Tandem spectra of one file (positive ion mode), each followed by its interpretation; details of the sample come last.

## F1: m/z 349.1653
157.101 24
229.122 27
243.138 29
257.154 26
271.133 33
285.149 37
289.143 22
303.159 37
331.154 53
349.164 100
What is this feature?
Composition C19H25O6+; not identified further. RT = 4.3 min.
Annotated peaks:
  349.164 precursor
  331.154 C19H23O5+
  303.159 C18H23O4+
  289.143 C17H21O4+
  285.149 C18H21O3+
  271.133 C17H19O3+
  257.154 C17H21O2+
  243.138 C16H19O2+
  229.122 C15H17O2+
  157.101 C12H13+

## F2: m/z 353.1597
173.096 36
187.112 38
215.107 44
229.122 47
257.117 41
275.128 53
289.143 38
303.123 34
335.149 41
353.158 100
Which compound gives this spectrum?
C18H25O7+; most likely C18H24O7 as [M+H]+. No structure assigned. RT = 4.3 min.
Annotated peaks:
  353.158 precursor
  335.149 C18H23O6+
  303.123 C17H19O5+
  289.143 C17H21O4+
  275.128 C16H19O4+
  257.117 C16H17O3+
  229.122 C15H17O2+
  215.107 C14H15O2+
  187.112 C13H15O+
  173.096 C12H13O+

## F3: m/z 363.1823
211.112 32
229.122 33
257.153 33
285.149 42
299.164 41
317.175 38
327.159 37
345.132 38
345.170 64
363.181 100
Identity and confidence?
C20H27O6+; most likely C20H26O6 as [M+H]+. No structure assigned. RT = 4.3 min.
Annotated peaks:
  363.181 precursor
  345.170 C20H25O5+
  327.159 C20H23O4+
  317.175 C19H25O4+
  299.164 C19H23O3+
  285.149 C18H21O3+
  257.153 C17H21O2+
  229.122 C15H17O2+
  211.112 C15H15O+

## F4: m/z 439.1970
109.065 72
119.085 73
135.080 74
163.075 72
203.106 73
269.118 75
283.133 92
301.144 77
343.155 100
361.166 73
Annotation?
Composition C22H31O9+; not identified further. Another ion of the same compound would help confirm this. RT = 4.4 min.
Annotated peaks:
  361.166 C20H25O6+
  343.155 C20H23O5+
  301.144 C18H21O4+
  203.106 C13H15O2+
  163.075 C10H11O2+
  135.080 C9H11O+
  119.085 C9H11+
  109.065 C7H9O+

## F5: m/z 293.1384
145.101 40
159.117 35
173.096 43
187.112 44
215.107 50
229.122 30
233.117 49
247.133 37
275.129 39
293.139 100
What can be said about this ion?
Composition C16H21O5+; not identified further. RT = 4.4 min.
Annotated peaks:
  293.139 precursor
  275.129 C16H19O4+
  247.133 C15H19O3+
  233.117 C14H17O3+
  229.122 C15H17O2+
  215.107 C14H15O2+
  187.112 C13H15O+
  173.096 C12H13O+
  159.117 C12H15+

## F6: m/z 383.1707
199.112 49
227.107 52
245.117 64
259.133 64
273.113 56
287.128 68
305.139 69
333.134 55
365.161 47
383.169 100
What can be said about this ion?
C19H27O8+; most likely C19H26O8 as [M+H]+. No structure assigned. RT = 4.4 min.
Annotated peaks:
  383.169 precursor
  365.161 C19H25O7+
  333.134 C18H21O6+
  305.139 C17H21O5+
  287.128 C17H19O4+
  273.113 C16H17O4+
  259.133 C16H19O3+
  245.117 C15H17O3+
  199.112 C14H15O+

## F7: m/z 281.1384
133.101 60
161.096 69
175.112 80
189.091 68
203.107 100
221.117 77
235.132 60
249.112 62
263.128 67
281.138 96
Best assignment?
Composition C15H21O5+; not identified further. RT = 4.4 min.
Annotated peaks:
  281.138 precursor
  263.128 C15H19O4+
  249.112 C14H17O4+
  235.132 C14H19O3+
  221.117 C13H17O3+
  203.107 C13H15O2+
  189.091 C12H13O2+
  175.112 C12H15O+
  161.096 C11H13O+

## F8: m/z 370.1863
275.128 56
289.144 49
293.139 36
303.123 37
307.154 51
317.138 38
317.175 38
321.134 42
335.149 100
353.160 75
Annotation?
Composition C18H28NO7+; not identified further. RT = 4.4 min.
Annotated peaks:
  353.160 C18H25O7+
  335.149 C18H23O6+
  321.134 C17H21O6+
  317.138 C18H21O5+
  307.154 C17H23O5+
  303.123 C17H19O5+
  293.139 C16H21O5+
  289.144 C17H21O4+
  275.128 C16H19O4+

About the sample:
Source given for the study: environmental samples
Acquired on: Q Exactive
Study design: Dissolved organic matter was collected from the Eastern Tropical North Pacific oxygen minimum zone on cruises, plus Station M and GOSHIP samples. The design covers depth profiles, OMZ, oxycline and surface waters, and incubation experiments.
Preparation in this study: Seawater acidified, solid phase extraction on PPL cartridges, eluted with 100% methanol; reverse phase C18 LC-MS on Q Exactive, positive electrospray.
Extract: solid phase extraction (PPL), methanol
Material: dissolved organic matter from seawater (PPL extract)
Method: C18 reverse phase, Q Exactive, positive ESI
Project: Lab ETNP 2017 and 2018
